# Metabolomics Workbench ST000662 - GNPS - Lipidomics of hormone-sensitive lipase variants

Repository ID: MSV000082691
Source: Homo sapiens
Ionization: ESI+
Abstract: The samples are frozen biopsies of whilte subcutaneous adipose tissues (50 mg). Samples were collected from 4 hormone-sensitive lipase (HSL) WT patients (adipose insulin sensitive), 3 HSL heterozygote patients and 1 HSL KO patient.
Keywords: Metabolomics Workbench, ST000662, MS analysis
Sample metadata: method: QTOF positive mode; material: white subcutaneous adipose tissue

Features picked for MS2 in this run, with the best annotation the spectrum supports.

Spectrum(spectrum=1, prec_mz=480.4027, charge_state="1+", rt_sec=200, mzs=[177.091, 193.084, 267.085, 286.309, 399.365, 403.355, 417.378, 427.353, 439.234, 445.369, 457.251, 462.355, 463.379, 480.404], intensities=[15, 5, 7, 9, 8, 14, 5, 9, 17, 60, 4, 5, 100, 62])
Ion C29H54NO4+, likely [M+NH4]+ of C29H50O4; structure open. (p = 0.96).
Possible structures for C29H50O4 [M+NH4]+ (probability): CC1=C(CCC(C)(O)CCCC(C)CCCC(C)CCCC(C)C)C(=O)C2(C)OC2(C)C1=O: 0.16; Alpha-Tocospiro A, CC(=O)C1(O)C(C)=C(C)C(=O)C12CCC(C)(CCCC(C)CCCC(C)CCCC(C)C)O2: 0.15; CC1=C(C)C(=O)C2(CCC(C)(O)CCCC(C)CCCC(C)CCCC(C)C)OC2(C)C1=O: 0.10; CC1=C2CCC(C)(CCCC(C)CCCC(C)CCCC(C)C)OC23OC3(C)C(C)(O)C1=O: 0.07; CC(=O)C12OC(C)(CCCC(C)CCCC(C)CCCC(C)C)CCC1(O)C(=O)C(C)=C2C: 0.05; other: 0.47
Peaks: 480.404 C29H54NO4+ (precursor); 463.379 C29H51O4+ (loss of NH3); 445.369 C29H49O3+ (loss of H2O + NH3); 399.365 C28H47O+ (loss of CH7NO3); 286.309 C18H40NO+; 177.091 C11H13O2+

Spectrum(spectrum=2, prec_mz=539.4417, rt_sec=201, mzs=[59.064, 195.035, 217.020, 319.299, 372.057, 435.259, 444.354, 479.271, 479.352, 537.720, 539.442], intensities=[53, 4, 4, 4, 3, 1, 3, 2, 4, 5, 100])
No annotation.

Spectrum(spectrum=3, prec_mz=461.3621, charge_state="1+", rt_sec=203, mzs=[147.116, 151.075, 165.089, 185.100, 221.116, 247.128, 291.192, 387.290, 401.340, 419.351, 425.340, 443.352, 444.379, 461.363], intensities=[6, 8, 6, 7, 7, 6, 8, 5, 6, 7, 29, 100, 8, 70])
Composition C29H49O4+; not identified further. (p = 0.96).
Possible structures for C29H48O4 [M+H]+ (probability): Cc1c(O)c(C)c(C(=O)O)c2c1CCC(C)(CCCC(C)CCCC(C)CCCC(C)C)O2: 0.10; other: 0.90
Peaks: 461.363 C29H49O4+ (precursor); 443.352 C29H47O3+ (loss of H2O); 425.340 C29H45O2+ (loss of 2 H2O); 419.351 C27H47O3+ (loss of C2H2O); 401.340 C27H45O2+ (loss of C2H4O2); 387.290 C25H39O3+ (loss of C4H10O); 221.116 C13H17O3+; 151.075 C9H11O2+

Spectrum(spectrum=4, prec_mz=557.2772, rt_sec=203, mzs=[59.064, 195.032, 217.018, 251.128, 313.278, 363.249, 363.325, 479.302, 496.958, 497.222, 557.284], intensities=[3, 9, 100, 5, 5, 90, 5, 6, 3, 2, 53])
No confident match or formula.

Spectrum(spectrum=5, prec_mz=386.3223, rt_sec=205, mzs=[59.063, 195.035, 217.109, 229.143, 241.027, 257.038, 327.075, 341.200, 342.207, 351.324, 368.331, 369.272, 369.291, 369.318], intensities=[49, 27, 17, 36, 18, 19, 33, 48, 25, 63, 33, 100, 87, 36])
No annotation.
